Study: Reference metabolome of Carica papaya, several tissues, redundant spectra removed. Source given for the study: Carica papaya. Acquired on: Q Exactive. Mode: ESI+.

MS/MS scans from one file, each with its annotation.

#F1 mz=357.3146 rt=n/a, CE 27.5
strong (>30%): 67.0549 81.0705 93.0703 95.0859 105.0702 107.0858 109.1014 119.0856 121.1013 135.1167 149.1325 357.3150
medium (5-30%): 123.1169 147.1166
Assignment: The ion is C25H41O+.
Peak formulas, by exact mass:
- 357.3150: C25H41O+ precursor
- 149.1325: C11H17+
- 147.1166: C11H15+
- 135.1167: C10H15+
- 123.1169: C9H15+
- 121.1013: C9H13+
- 119.0856: C9H11+
- 109.1014: C8H13+
- 107.0858: C8H11+
- 105.0702: C8H9+
- 95.0859: C7H11+
- 93.0703: C7H9+
- 81.0705: C6H9+
- 67.0549: C5H7+

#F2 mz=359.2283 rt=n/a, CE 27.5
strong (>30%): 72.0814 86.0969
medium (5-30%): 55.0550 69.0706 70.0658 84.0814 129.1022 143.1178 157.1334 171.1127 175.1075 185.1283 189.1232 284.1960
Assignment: C16H31N4O5+; most likely C16H30N4O5 as [M+H]+. No structure assigned.
Peak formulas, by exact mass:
- 284.1960: C14H26N3O3+ loss of C2H5NO2
- 189.1232: C8H17N2O3+ loss of C8H14N2O2
- 185.1283: C9H17N2O2+ loss of C7H14N2O3
- 175.1075: C7H15N2O3+ loss of C9H16N2O2
- 171.1127: C8H15N2O2+ loss of C8H16N2O3
- 157.1334: C8H17N2O+
- 143.1178: C7H15N2O+
- 129.1022: C6H13N2O+
- 86.0969: C5H12N+
- 84.0814: C5H10N+
- 72.0814: C4H10N+
- 70.0658: C4H8N+
- 69.0706: C5H9+
- 55.0550: C4H7+

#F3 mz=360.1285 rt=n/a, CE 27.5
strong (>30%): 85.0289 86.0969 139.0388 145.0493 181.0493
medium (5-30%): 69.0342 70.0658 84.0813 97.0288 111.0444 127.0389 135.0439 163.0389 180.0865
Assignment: The ion is C15H22NO9+.
Peak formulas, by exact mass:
- 181.0493: C9H9O4+ loss of C6H13NO5
- 180.0865: C6H14NO5+ loss of C9H8O4
- 163.0389: C9H7O3+ loss of C6H15NO6
- 145.0493: C6H9O4+
- 139.0388: C7H7O3+
- 135.0439: C8H7O2+
- 127.0389: C6H7O3+
- 111.0444: C6H7O2+
- 97.0288: C5H5O2+
- 85.0289: C4H5O2+
- 69.0342: C4H5O+

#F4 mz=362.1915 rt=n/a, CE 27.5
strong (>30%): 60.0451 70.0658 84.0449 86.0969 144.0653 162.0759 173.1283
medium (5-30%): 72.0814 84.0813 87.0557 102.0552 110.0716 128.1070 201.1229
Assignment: C15H28N3O7+; most likely C15H27N3O7 as [M+H]+. No structure assigned.
Peak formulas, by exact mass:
- 201.1229: C9H17N2O3+ loss of C6H11NO4
- 173.1283: C8H17N2O2+ loss of C7H11NO5
- 162.0759: C6H12NO4+
- 144.0653: C6H10NO3+
- 128.1070: C7H14NO+
- 110.0716: C5H8N3+
- 102.0552: C4H8NO2+
- 87.0557: C3H7N2O+
- 86.0969: C5H12N+
- 84.0813: C5H10N+
- 84.0449: C4H6NO+
- 72.0814: C4H10N+
- 70.0658: C4H8N+
- 60.0451: C2H6NO+

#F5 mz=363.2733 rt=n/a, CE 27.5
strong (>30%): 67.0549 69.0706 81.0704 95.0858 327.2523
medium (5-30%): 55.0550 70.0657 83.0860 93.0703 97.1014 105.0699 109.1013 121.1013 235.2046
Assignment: Level 4: C19H38O6 | [M+H]+.
Peak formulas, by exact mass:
- 327.2523: C19H35O4+ loss of 2 H2O
- 121.1013: C9H13+
- 109.1013: C8H13+
- 105.0699: C8H9+
- 97.1014: C7H13+
- 95.0858: C7H11+
- 93.0703: C7H9+
- 83.0860: C6H11+
- 81.0704: C6H9+
- 69.0706: C5H9+
- 67.0549: C5H7+
- 55.0550: C4H7+

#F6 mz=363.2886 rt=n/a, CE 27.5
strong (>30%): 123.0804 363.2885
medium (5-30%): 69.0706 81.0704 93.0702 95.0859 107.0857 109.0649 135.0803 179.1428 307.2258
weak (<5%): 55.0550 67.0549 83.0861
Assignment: C23H39O3+; most likely C23H38O3 as [M+H]+. No structure assigned.
Peak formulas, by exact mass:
- 363.2885: C23H39O3+ precursor
- 307.2258: C19H31O3+ loss of C4H8
- 179.1428: C12H19O+ loss of C11H20O2
- 135.0803: C9H11O+
- 123.0804: C8H11O+
- 109.0649: C7H9O+
- 107.0857: C8H11+
- 95.0859: C7H11+
- 93.0702: C7H9+
- 83.0861: C6H11+
- 81.0704: C6H9+
- 69.0706: C5H9+
- 67.0549: C5H7+
- 55.0550: C4H7+
Ranked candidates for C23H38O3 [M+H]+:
- methyl 11-(3,4-dimethyl-5-pentylfuran-2-yl)undec-10-enoate, CCCCCc1oc(C=CCCCCCCCCC(=O)OC)c(C)c1C 29%
- something else 71%

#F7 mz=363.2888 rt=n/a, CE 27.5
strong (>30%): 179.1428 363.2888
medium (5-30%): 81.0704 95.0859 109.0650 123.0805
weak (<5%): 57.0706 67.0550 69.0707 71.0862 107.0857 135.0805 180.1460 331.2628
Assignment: The ion is C23H39O3+.
Peak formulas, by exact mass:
- 363.2888: C23H39O3+ precursor
- 179.1428: C12H19O+ loss of C11H20O2
- 123.0805: C8H11O+
- 109.0650: C7H9O+
- 95.0859: C7H11+
- 81.0704: C6H9+
- 71.0862: C5H11+
- 67.0550: C5H7+
- 57.0706: C4H9+

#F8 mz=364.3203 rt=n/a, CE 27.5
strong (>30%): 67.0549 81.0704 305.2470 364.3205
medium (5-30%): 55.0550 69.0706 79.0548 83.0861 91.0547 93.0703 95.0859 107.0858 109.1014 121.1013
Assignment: C23H42NO2+; most likely C23H42NO2 as [M]+. No structure assigned.
Peak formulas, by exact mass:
- 364.3205: C23H42NO2+ precursor
- 305.2470: C20H33O2+ loss of C3H9N
- 121.1013: C9H13+
- 109.1014: C8H13+
- 107.0858: C8H11+
- 95.0859: C7H11+
- 93.0703: C7H9+
- 91.0547: C7H7+
- 83.0861: C6H11+
- 81.0704: C6H9+
- 79.0548: C6H7+
- 69.0706: C5H9+
- 67.0549: C5H7+
- 55.0550: C4H7+

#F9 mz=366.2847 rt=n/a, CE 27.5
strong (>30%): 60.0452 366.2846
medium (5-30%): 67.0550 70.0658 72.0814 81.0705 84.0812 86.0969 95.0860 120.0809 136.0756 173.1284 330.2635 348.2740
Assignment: The ion is C18H40NO6+.
Peak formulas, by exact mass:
- 366.2846: C18H40NO6+ precursor
- 348.2740: C18H38NO5+ loss of H2O
- 330.2635: C18H36NO4+ loss of 2 H2O
- 136.0756: C8H10NO+
- 120.0809: C8H10N+
- 95.0860: C7H11+
- 86.0969: C5H12N+
- 84.0812: C5H10N+
- 81.0705: C6H9+
- 72.0814: C4H10N+
- 70.0658: C4H8N+
- 67.0550: C5H7+
- 60.0452: C2H6NO+

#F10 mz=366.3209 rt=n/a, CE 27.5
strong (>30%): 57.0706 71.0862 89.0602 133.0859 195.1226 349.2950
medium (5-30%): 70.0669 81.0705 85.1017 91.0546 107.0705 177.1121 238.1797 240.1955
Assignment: C19H44NO5+; most likely C19H40O5 as [M+NH4]+. No structure assigned.
Peak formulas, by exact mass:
- 349.2950: C19H41O5+ loss of NH3
- 195.1226: C8H19O5+ loss of C11H25N
- 107.0705: C4H11O3+
- 91.0546: C7H7+
- 85.1017: C6H13+
- 81.0705: C6H9+
- 71.0862: C5H11+
- 57.0706: C4H9+
Ranked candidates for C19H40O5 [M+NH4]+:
- 2-[2-[2-(2-undecoxyethoxy)ethoxy]ethoxy]ethanol, CCCCCCCCCCCOCCOCCOCCOCCO 50%
- 2-[2-[2-[2-(9-methyldecoxy)ethoxy]ethoxy]ethoxy]ethanol, CC(C)CCCCCCCCOCCOCCOCCOCCO 4%
- something else 46%

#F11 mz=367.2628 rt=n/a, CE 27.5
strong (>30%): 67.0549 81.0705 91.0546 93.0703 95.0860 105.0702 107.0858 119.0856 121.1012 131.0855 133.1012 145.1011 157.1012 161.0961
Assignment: The ion is C25H35O2+. Class: Prenol lipids.
Peak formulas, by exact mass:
- 161.0961: C11H13O+
- 157.1012: C12H13+
- 145.1011: C11H13+
- 133.1012: C10H13+
- 131.0855: C10H11+
- 121.1012: C9H13+
- 119.0856: C9H11+
- 107.0858: C8H11+
- 105.0702: C8H9+
- 95.0860: C7H11+
- 93.0703: C7H9+
- 91.0546: C7H7+
- 81.0705: C6H9+
- 67.0549: C5H7+
Ranked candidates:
- CC(C=O)=CC=CC=C(C)C=CC=C(C)C=CC1C(C)=CC(O)CC1(C)C as [M+H]+ 19%
- CC(C=O)=CC=CC=C(C)C=CC=C(C)C=CC1(O)C(C)(C)CCCC1(C)O as [M+H-H2O]+ 8%
- something else 73%

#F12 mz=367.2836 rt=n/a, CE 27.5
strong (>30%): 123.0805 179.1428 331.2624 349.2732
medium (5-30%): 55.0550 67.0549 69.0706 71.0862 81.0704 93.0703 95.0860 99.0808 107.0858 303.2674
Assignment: C22H39O4+; most likely C22H38O4 as [M+H]+. No structure assigned.
Peak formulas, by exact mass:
- 349.2732: C22H37O3+ loss of H2O
- 331.2624: C22H35O2+ loss of 2 H2O
- 303.2674: C21H35O+ loss of CH2O2 + H2O
- 179.1428: C12H19O+ loss of C10H20O3
- 123.0805: C8H11O+
- 107.0858: C8H11+
- 99.0808: C6H11O+
- 95.0860: C7H11+
- 93.0703: C7H9+
- 81.0704: C6H9+
- 71.0862: C5H11+
- 69.0706: C5H9+
- 67.0549: C5H7+
- 55.0550: C4H7+

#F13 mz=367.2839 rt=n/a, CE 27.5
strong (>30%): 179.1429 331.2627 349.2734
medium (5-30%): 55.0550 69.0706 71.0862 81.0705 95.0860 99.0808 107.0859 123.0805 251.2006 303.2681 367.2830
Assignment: C22H39O4+; most likely C22H38O4 as [M+H]+. No structure assigned.
Peak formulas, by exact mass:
- 367.2830: C22H39O4+ precursor
- 349.2734: C22H37O3+ loss of H2O
- 331.2627: C22H35O2+ loss of 2 H2O
- 303.2681: C21H35O+ loss of CH2O2 + H2O
- 251.2006: C16H27O2+ loss of C6H12O2
- 179.1429: C12H19O+ loss of C10H20O3
- 123.0805: C8H11O+
- 107.0859: C8H11+
- 99.0808: C6H11O+
- 95.0860: C7H11+
- 81.0705: C6H9+
- 71.0862: C5H11+
- 69.0706: C5H9+
- 55.0550: C4H7+

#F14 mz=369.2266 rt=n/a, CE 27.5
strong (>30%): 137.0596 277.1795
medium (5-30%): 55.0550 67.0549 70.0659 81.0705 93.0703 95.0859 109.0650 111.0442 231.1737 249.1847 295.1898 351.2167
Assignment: The ion is C20H33O6+.
Peak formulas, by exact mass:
- 351.2167: C20H31O5+ loss of H2O
- 295.1898: C17H27O4+ loss of C3H6O2
- 277.1795: C17H25O3+ loss of C3H8O3
- 249.1847: C16H25O2+ loss of C4H8O4
- 231.1737: C16H23O+ loss of C4H10O5
- 137.0596: C8H9O2+
- 111.0442: C6H7O2+
- 109.0650: C7H9O+
- 95.0859: C7H11+
- 93.0703: C7H9+
- 81.0705: C6H9+
- 67.0549: C5H7+
- 55.0550: C4H7+

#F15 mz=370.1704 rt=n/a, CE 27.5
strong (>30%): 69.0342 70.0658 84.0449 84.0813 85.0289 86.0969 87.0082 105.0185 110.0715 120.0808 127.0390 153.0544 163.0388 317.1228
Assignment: The ion is C14H28NO10+.
Peak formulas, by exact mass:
- 317.1228: C14H21O8+ loss of 2 H2O + NH3
- 163.0388: C9H7O3+
- 153.0544: C8H9O3+
- 127.0390: C6H7O3+
- 105.0185: C3H5O4+
- 87.0082: C3H3O3+
- 85.0289: C4H5O2+
- 69.0342: C4H5O+

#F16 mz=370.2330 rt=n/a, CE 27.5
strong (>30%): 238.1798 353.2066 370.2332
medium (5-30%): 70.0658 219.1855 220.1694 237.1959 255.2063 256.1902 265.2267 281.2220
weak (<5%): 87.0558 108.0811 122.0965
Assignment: C18H32N3O5+; most likely C18H31N3O5 as [M+H]+. No structure assigned.
Peak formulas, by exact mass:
- 370.2332: C18H32N3O5+ precursor
- 353.2066: C18H29N2O5+ loss of NH3
- 281.2220: C16H29N2O2+ loss of C2H3NO3
- 265.2267: C16H29N2O+ loss of C2H3NO4
- 256.1902: C14H26NO3+ loss of C4H6N2O2
- 255.2063: C14H27N2O2+ loss of C4H5NO3
- 238.1798: C14H24NO2+ loss of C4H8N2O3
- 237.1959: C14H25N2O+ loss of C4H7NO4
- 220.1694: C14H22NO+ loss of C4H10N2O4
- 219.1855: C14H23N2+ loss of C4H9NO5
- 122.0965: C8H12N+
- 108.0811: C7H10N+
- 87.0558: C3H7N2O+
- 70.0658: C4H8N+

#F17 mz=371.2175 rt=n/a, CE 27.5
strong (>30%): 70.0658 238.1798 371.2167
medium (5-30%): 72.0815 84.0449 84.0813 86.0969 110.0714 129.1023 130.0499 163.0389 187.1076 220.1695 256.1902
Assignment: Formula only (level 4): C18H30N2O6, [M+H]+.
Peak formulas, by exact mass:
- 371.2167: C18H31N2O6+ precursor
- 256.1902: C14H26NO3+ loss of C4H5NO3
- 238.1798: C14H24NO2+ loss of C4H7NO4
- 220.1695: C14H22NO+ loss of C4H9NO5
- 187.1076: C8H15N2O3+ loss of C10H16O3
- 163.0389: C9H7O3+
- 130.0499: C5H8NO3+
- 129.1023: C6H13N2O+
- 86.0969: C5H12N+
- 84.0813: C5H10N+
- 84.0449: C4H6NO+
- 72.0815: C4H10N+
- 70.0658: C4H8N+

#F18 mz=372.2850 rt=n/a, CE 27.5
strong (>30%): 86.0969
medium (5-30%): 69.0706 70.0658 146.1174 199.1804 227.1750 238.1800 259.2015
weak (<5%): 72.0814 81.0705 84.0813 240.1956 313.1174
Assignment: C19H38N3O4+; most likely C19H37N3O4 as [M+H]+. No structure assigned.
Peak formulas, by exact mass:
- 259.2015: C13H27N2O3+ loss of C6H11NO
- 240.1956: C14H26NO2+ loss of C5H12N2O2
- 238.1800: C14H24NO2+ loss of C5H14N2O2
- 227.1750: C12H23N2O2+ loss of C7H15NO2
- 199.1804: C11H23N2O+ loss of C8H15NO3
- 146.1174: C7H16NO2+
- 86.0969: C5H12N+
- 70.0658: C4H8N+
- 69.0706: C5H9+

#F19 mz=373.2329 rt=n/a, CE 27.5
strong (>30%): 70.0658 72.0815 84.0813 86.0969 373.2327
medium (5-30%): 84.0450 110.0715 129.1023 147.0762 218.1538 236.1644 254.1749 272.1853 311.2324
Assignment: Best ion formula, uncertain: C18H33N2O6+.
Peak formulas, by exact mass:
- 373.2327: C18H33N2O6+ precursor
- 311.2324: C17H31N2O3+ loss of CH2O3
- 272.1853: C14H26NO4+ loss of C4H7NO2
- 254.1749: C14H24NO3+ loss of C4H9NO3
- 236.1644: C14H22NO2+ loss of C4H11NO4
- 147.0762: C5H11N2O3+
- 129.1023: C6H13N2O+
- 86.0969: C5H12N+
- 84.0813: C5H10N+
- 84.0450: C4H6NO+
- 72.0815: C4H10N+
- 70.0658: C4H8N+
Ranked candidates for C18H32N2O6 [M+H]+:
- Bengamide E', CCC(C)C=CC(O)C(O)C(O)C(OC)C(=O)NC1CCCCNC1=O 32%
- TMC-96, CC(C)CC(=O)NC(C(=O)NC(CC(C)C)C(=O)C1(CO)CO1)C(C)O 10%
- something else 58%

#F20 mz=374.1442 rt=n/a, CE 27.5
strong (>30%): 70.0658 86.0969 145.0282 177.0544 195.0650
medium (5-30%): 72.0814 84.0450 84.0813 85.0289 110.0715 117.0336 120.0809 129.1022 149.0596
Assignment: The ion is C16H24NO9+.
Peak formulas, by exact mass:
- 195.0650: C10H11O4+ loss of C6H13NO5
- 177.0544: C10H9O3+ loss of C6H15NO6
- 149.0596: C9H9O2+
- 145.0282: C9H5O2+
- 117.0336: C8H5O+
- 85.0289: C4H5O2+
